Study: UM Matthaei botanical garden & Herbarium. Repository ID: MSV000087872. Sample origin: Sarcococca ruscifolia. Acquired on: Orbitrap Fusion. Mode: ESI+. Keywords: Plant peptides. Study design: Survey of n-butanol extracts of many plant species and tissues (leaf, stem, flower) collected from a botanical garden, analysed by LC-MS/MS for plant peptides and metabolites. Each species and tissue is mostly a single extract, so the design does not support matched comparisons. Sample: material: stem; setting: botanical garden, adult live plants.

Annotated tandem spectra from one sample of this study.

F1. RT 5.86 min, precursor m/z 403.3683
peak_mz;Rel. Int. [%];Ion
403.368;100;C26H47N2O+ precursor
316.299;12;C22H38N+ loss of C4H9NO
358.310;11;C24H40NO+ loss of C2H7N
74.061;10;C3H8NO+
285.257;10;C21H33+ loss of C5H14N2O
81.070;4;C6H9+
135.117;4;C10H15+
372.326;4;C25H42NO+ loss of CH5N
121.101;4;C9H13+
95.086;3;C7H11+
191.179;3;C14H23+
107.086;3;C8H11+
189.163;3;C14H21+
149.132;2;C11H17+
175.148;2;C13H19+
109.101;2;C8H13+
203.179;2;C15H23+
163.148;1;C12H19+
161.132;1;C12H17+
123.117;1;C9H15+
88.076;1;C4H10NO+
177.164;1;C13H21+
217.195;1;C16H25+ loss of C10H22N2O
165.163;1;C12H21+
97.101;1;C7H13+
215.179;1;C16H23+ loss of C10H24N2O
147.117;1;C11H15+
137.132;1;C10H17+
93.070;1;C7H9+
151.148;1;C11H19+
229.195;1;C17H25+ loss of C9H22N2O
105.070;1;C8H9+
Result: C26H47N2O+; most likely C26H46N2O as [M+H]+. No structure assigned.
Ranked candidates for C26H46N2O [M+H]+: 13% isosarcodine, CC(=O)N(C)C1CCC2(C)C(CCC3C2CCC2(C)C3CCC2C(C)N(C)C)C1; 6% Epipachysamine a, CC(=O)N(C)C(C)C1CCC2C3CCC4CC(N(C)C)CCC4(C)C3CCC21C; 81% none of these

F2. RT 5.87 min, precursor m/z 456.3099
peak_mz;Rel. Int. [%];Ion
100.076;100;C5H10NO+
279.210;88;C21H27+ loss of C7H15NO4
83.050;31;C5H7O+
396.289;22;C26H38NO2+ loss of C2H4O2
297.221;20;C21H29O+ loss of C7H13NO3
456.311;15;C28H42NO4+ precursor
175.148;13;C13H19+
60.081;12;C3H10N+
314.247;11;C21H32NO+ loss of C7H10O3
296.237;10;C21H30N+ loss of C7H12O4
199.148;9;C15H19+
378.278;9;C26H36NO+ loss of C2H6O3
157.101;7;C12H13+
173.132;6;C13H17+
81.070;6;C6H9+
155.085;6;C12H11+
135.117;6;C10H15+
121.101;4;C9H13+
159.117;4;C12H15+
165.091;4;
55.055;4;
119.086;3;
109.101;3;
143.085;3;
311.220;3;
171.117;3;
438.297;3;
161.132;3;
57.071;3;
133.101;2;
131.085;2;
166.095;2;
72.081;2;
217.159;2;
211.148;2;
105.070;2;
Result: Composition C28H42NO4+; not identified further.

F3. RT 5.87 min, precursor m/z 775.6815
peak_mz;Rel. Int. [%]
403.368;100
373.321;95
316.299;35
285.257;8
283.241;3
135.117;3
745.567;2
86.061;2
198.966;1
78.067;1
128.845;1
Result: No confident match or formula.

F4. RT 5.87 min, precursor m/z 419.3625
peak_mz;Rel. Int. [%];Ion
419.362;100;C26H47N2O2+ precursor
100.076;27;C5H10NO+
358.310;20;C24H40NO+ loss of C2H7NO
58.066;13;C3H8N+
285.257;11;C21H33+ loss of C5H14N2O2
62.061;7;C2H8NO+
121.101;6;C9H13+
74.061;5;C3H8NO+
175.147;2;C13H19+
135.116;2;C10H15+
149.132;1;C11H17+
81.070;1;C6H9+
95.086;1;
358.265;1;
163.985;1;
57.074;1;
Result: C26H47N2O2+; most likely C26H46N2O2 as [M+H]+. No structure assigned.
Ranked candidates for C26H46N2O2 [M+H]+: 19% CC(=O)N(C)C(C)C1CCC2C3CCC4CC([N+](C)(C)[O-])CCC4(C)C3CCC21C (in silico); 81% none of these

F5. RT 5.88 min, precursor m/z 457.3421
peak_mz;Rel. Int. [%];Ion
457.341;100;C28H45N2O3+ precursor
394.273;37;C26H36NO2+ loss of C2H9NO
83.050;35;C5H7O+
312.232;8;C21H30NO+ loss of C7H15NO2
376.264;8;C26H34NO+ loss of C2H11NO2
295.205;6;C21H27O+ loss of C7H18N2O2
218.117;6;C13H16NO2+
100.076;5;C5H10NO+
55.055;5;C4H7+
270.148;4;C17H20NO2+ loss of C11H25NO
294.221;4;C21H28N+ loss of C7H17NO3
244.133;2;C15H18NO2+
165.091;2;C10H13O2+
277.195;2;
280.213;1;
412.320;1;
326.210;1;
366.278;1;
267.210;1;
252.138;1;
109.101;1;
175.148;1;
358.252;1;
308.201;1;
107.086;1;
228.138;1;
292.205;1;
163.148;1;
171.079;1;
81.070;1;
135.117;1;
232.132;1;
189.163;1;
114.091;1;
324.193;1;
95.086;1;
Result: C28H45N2O3+; most likely C28H44N2O3 as [M+H]+. No structure assigned. Class: Steroids and steroid derivatives.
Ranked candidates for C28H44N2O3 [M+H]+: 16% CC(C)=CC(=O)NC1=CCC2(C)C(CC(O)C3C2CCC2(C)C3CCC2C(C)N(C)C)C1=O; 84% none of these

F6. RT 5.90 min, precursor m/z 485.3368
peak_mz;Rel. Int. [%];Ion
58.066;100;C3H8N+
485.336;45;C29H45N2O4+ precursor
286.216;41;C19H28NO+ loss of C10H17NO3
312.232;39;C21H30NO+ loss of C8H15NO3
83.050;31;C5H7O+
368.258;9;C24H34NO2+ loss of C5H11NO2
294.221;9;C21H28N+ loss of C8H17NO4
372.252;8;C23H34NO3+ loss of C6H11NO
394.273;6;C26H36NO2+ loss of C3H9NO2
376.263;5;C26H34NO+ loss of C3H11NO3
268.205;3;
354.242;3;
350.245;2;
119.086;2;
202.122;2;
328.227;2;
120.081;2;
100.076;2;
149.132;2;
467.327;1;
343.274;1;
295.205;1;
Result: C29H45N2O4+; most likely C29H44N2O4 as [M+H]+. No structure assigned. Class: Steroids and steroid derivatives.

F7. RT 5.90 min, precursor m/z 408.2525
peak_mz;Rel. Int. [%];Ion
83.050;100;C5H7O+
364.226;22;C24H30NO2+ loss of C2H4O
55.055;18;C4H7+
204.102;8;C12H14NO2+
390.242;6;C26H32NO2+ loss of H2O
408.253;5;C26H34NO3+ precursor
366.242;5;C24H32NO2+ loss of C2H2O
218.117;4;C13H16NO2+ loss of C13H18O
171.117;4;C13H15+
308.201;3;
173.132;3;
145.101;3;
282.185;2;
326.211;2;
107.086;2;
159.117;1;
237.162;1;
346.216;1;
147.117;1;
100.076;1;
135.080;1;
199.148;1;
157.101;1;
200.107;1;
265.159;1;
149.132;1;
93.070;1;
Result: Composition C26H34NO3+; not identified further. Possibly formed in the source.

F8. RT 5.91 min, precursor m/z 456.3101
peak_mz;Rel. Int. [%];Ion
100.076;100;C5H10NO+
279.210;86;C21H27+ loss of C7H15NO4
83.050;26;C5H7O+
314.247;26;C21H32NO+ loss of C7H10O3
396.289;21;C26H38NO2+ loss of C2H4O2
297.221;20;C21H29O+ loss of C7H13NO3
175.148;12;C13H19+
456.309;9;C28H42NO4+ precursor
296.237;8;C21H30N+ loss of C7H12O4
378.278;8;
199.148;7;C15H19+
173.132;6;C13H17+
81.070;6;C6H9+
157.101;6;C12H13+
155.085;5;C12H11+
135.117;5;C10H15+
171.116;4;C13H15+
159.116;4;
119.086;4;
143.085;3;
121.101;3;
55.055;3;
356.257;3;
57.071;3;
109.101;2;
438.302;2;
72.081;2;
133.101;2;
161.132;2;
131.085;2;
374.267;2;
149.132;2;
147.117;2;
213.163;2;
183.116;2;
145.101;1;
Result: Composition C28H42NO4+; not identified further.

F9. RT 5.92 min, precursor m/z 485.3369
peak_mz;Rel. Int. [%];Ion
312.232;100;C21H30NO+ loss of C8H15NO3
83.050;53;C5H7O+
58.066;50;C3H8N+
485.332;38;C29H45N2O4+ precursor
350.247;22;C24H32NO+ loss of C5H13NO3
394.273;20;C26H36NO2+ loss of C3H9NO2
328.227;18;C21H30NO2+ loss of C8H15NO2
268.206;16;C19H26N+
286.216;13;C19H28NO+ loss of C10H17NO3
410.269;12;C26H36NO3+ loss of C3H9NO
372.251;11;
149.132;10;C11H17+
376.263;9;C26H34NO+ loss of C3H11NO3
294.221;8;C21H28N+ loss of C8H17NO4
467.327;6;C29H43N2O3+ loss of H2O
380.291;5;
100.076;5;C5H10NO+
368.256;4;
202.123;4;C13H16NO+
161.133;3;
240.137;3;
72.081;3;
354.241;3;
55.055;3;
281.224;3;
120.081;3;
254.153;2;
228.138;2;
175.148;2;
158.096;2;
131.085;2;
95.086;2;
310.215;2;
111.080;2;
277.195;2;
121.101;2;
Result: C29H45N2O4+; most likely C29H44N2O4 as [M+H]+. No structure assigned.

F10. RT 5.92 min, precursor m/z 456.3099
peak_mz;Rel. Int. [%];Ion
100.076;100;C5H10NO+
279.210;76;C21H27+ loss of C7H15NO4
396.289;19;C26H38NO2+ loss of C2H4O2
175.148;14;C13H19+
83.050;14;C5H7O+
297.221;9;C21H29O+ loss of C7H13NO3
378.278;8;C26H36NO+ loss of C2H6O3
155.085;6;C12H11+
157.101;6;C12H13+
199.148;5;C15H19+
173.132;5;C13H17+
314.247;4;C21H32NO+ loss of C7H10O3
135.117;4;C10H15+
81.070;4;
143.085;4;
296.237;3;
119.086;3;
438.299;3;
159.117;3;
121.101;3;
171.116;3;
57.070;3;
55.055;2;
109.101;2;
131.085;2;
107.086;2;
133.101;2;
161.133;2;
105.070;2;
149.133;2;
217.158;2;
93.070;1;
147.117;1;
72.081;1;
197.133;1;
251.179;1;
Result: Composition C28H42NO4+; not identified further.

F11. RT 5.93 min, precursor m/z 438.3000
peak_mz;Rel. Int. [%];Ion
100.076;100;C5H10NO+
279.210;26;C21H27+ loss of C7H13NO3
83.050;14;C5H7O+
296.237;6;C21H30N+ loss of C7H10O3
175.148;4;C13H19+
378.278;4;C26H36NO+ loss of C2H4O2
155.085;4;
157.101;4;
143.085;3;
119.086;3;
121.101;3;
57.071;3;
135.117;2;
131.085;2;
55.055;2;
149.132;2;
297.221;2;
159.117;2;
133.101;1;
173.132;1;
109.101;1;
81.070;1;
171.117;1;
95.086;1;
Result: Composition C28H40NO3+; not identified further. Class: Steroids and steroid derivatives.

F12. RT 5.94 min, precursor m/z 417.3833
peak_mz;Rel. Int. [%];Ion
417.384;100;C27H49N2O+ precursor
330.315;16;C23H40N+ loss of C4H9NO
316.299;10;C22H38N+ loss of C5H11NO
285.257;6;C21H33+ loss of C6H16N2O
386.340;5;
121.101;5;C9H13+
135.117;3;C10H15+
149.132;3;C11H17+
175.148;3;C13H19+
167.070;2;
83.050;2;C5H7O+
189.163;2;C14H21+
376.324;2;
123.117;2;C9H15+
203.180;2;C15H23+
81.070;2;C6H9+
95.086;2;C7H11+
161.132;2;C12H17+
163.148;1;C12H19+
358.345;1;
372.327;1;C25H42NO+ loss of C2H7N
107.085;1;C8H11+
181.049;1;
109.101;1;C8H13+
400.381;1;
217.194;1;C16H25+
147.117;1;C11H15+
93.071;1;C7H9+
119.085;1;C9H11+
177.164;1;
128.107;1;
245.013;1;
137.132;1;
335.743;1;
102.091;1;
294.996;1;
Result: Composition C27H49N2O+; not identified further.

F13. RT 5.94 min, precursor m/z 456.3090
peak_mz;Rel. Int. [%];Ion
100.076;100;C5H10NO+
279.210;69;C21H27+ loss of C7H15NO4
83.050;19;C5H7O+
396.289;18;C26H38NO2+ loss of C2H4O2
175.148;11;C13H19+
314.247;11;C21H32NO+ loss of C7H10O3
378.278;8;C26H36NO+ loss of C2H6O3
297.220;6;C21H29O+ loss of C7H13NO3
296.237;6;C21H30N+ loss of C7H12O4
72.081;5;C4H10N+
155.085;5;C12H11+
157.101;5;C12H13+
199.148;5;C15H19+
173.132;5;C13H17+
135.117;4;C10H15+
393.261;4;
81.070;3;
143.085;3;
119.086;3;
159.117;3;
121.101;2;
438.303;2;
171.116;2;
131.086;2;
55.055;2;
109.101;2;
133.101;2;
57.071;1;
211.148;1;
165.091;1;
311.221;1;
161.132;1;
217.159;1;
105.070;1;
145.101;1;
Result: Composition C28H42NO4+; not identified further.

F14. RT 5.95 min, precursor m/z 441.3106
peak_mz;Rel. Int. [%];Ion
83.050;100;C5H7O+
366.242;57;C24H32NO2+ loss of C3H9NO
441.310;23;C27H41N2O3+ precursor
284.200;18;C19H26NO+ loss of C8H15NO2
410.268;11;C26H36NO3+ loss of CH5N
58.066;9;C3H8N+
204.102;8;C12H14NO2+
392.258;7;C26H34NO2+ loss of CH7NO
423.299;6;C27H39N2O2+ loss of H2O
310.215;6;C21H28NO+ loss of C6H13NO2
328.227;6;C21H30NO2+ loss of C6H11NO
55.055;4;C4H7+
218.117;3;
149.132;2;
175.148;2;
135.117;2;
292.205;1;
165.091;1;
102.092;1;
119.086;1;
282.227;1;
136.075;1;
Result: C27H41N2O3+; most likely C27H40N2O3 as [M+H]+. No structure assigned.

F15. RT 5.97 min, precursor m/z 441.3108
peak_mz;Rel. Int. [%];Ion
83.050;100;C5H7O+
366.242;41;C24H32NO2+ loss of C3H9NO
392.258;25;C26H34NO2+ loss of CH7NO
441.310;24;C27H41N2O3+ precursor
204.102;17;C12H14NO2+
423.299;17;C27H39N2O2+ loss of H2O
165.091;16;C10H13O2+
410.267;12;
394.273;11;C26H36NO2+ loss of CH5NO
55.055;10;C4H7+
284.201;8;C19H26NO+ loss of C8H15NO2
58.066;8;C3H8N+
218.117;7;C13H16NO2+
310.216;6;C21H28NO+ loss of C6H13NO2
328.227;4;
374.248;3;
282.230;2;
177.164;2;
149.132;2;
201.164;2;
84.053;2;
294.185;2;
376.263;2;
205.123;2;
100.076;2;
175.148;2;
135.117;2;
177.090;2;
109.101;1;
95.086;1;
121.101;1;
173.132;1;
81.070;1;
119.086;1;
203.106;1;
187.148;1;
Result: C27H41N2O3+; most likely C27H40N2O3 as [M+H]+. No structure assigned. Class: Steroids and steroid derivatives.

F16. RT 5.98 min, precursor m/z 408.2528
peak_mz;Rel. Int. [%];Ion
83.050;100;C5H7O+
364.226;23;C24H30NO2+ loss of C2H4O
55.055;17;C4H7+
204.102;8;C12H14NO2+
366.242;6;C24H32NO2+ loss of C2H2O
390.242;6;C26H32NO2+ loss of H2O
171.117;5;C13H15+
218.117;5;C13H16NO2+ loss of C13H18O
408.253;4;C26H34NO3+ precursor
308.200;3;
145.101;3;
173.132;2;
282.184;2;
326.210;2;
159.117;2;
100.076;1;
147.117;1;
93.070;1;
135.080;1;
107.086;1;
157.101;1;
200.107;1;
346.216;1;
237.163;1;
197.132;1;
247.147;1;
265.158;1;
199.148;1;
291.174;1;
Result: Composition C26H34NO3+; not identified further. Possibly formed in the source.

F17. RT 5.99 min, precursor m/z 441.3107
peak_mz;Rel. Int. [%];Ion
83.050;100;C5H7O+
366.242;78;C24H32NO2+ loss of C3H9NO
441.311;27;C27H41N2O3+ precursor
410.268;25;C26H36NO3+ loss of CH5N
204.102;19;C12H14NO2+
55.055;15;C4H7+
392.258;13;C26H34NO2+ loss of CH7NO
423.300;10;C27H39N2O2+ loss of H2O
218.118;5;C13H16NO2+
310.216;4;C21H28NO+ loss of C6H13NO2
284.200;3;
348.231;3;
267.174;3;
149.132;3;
394.275;3;
175.148;2;
165.091;2;
374.249;2;
173.133;1;
100.076;1;
328.227;1;
292.205;1;
111.081;1;
266.189;1;
109.101;1;
Result: C27H41N2O3+; most likely C27H40N2O3 as [M+H]+. No structure assigned.

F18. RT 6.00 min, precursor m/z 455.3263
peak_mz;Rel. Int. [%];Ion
455.325;100;C28H43N2O3+ precursor
366.242;48;C24H32NO2+ loss of C4H11NO
83.050;45;C5H7O+
410.268;9;C26H36NO3+ loss of C2H7N
284.200;9;C19H26NO+ loss of C9H17NO2
328.226;6;C21H30NO2+ loss of C7H13NO
204.102;5;C12H14NO2+
392.257;4;C26H34NO2+ loss of C2H9NO
437.315;3;C28H41N2O2+ loss of H2O
310.216;3;C21H28NO+ loss of C7H15NO2
218.118;2;
165.091;2;
394.274;2;
249.130;1;
149.132;1;
175.149;1;
248.127;1;
250.133;1;
412.285;1;
72.081;1;
292.203;1;
Result: C28H43N2O3+; most likely C28H42N2O3 as [M+H]+. No structure assigned.
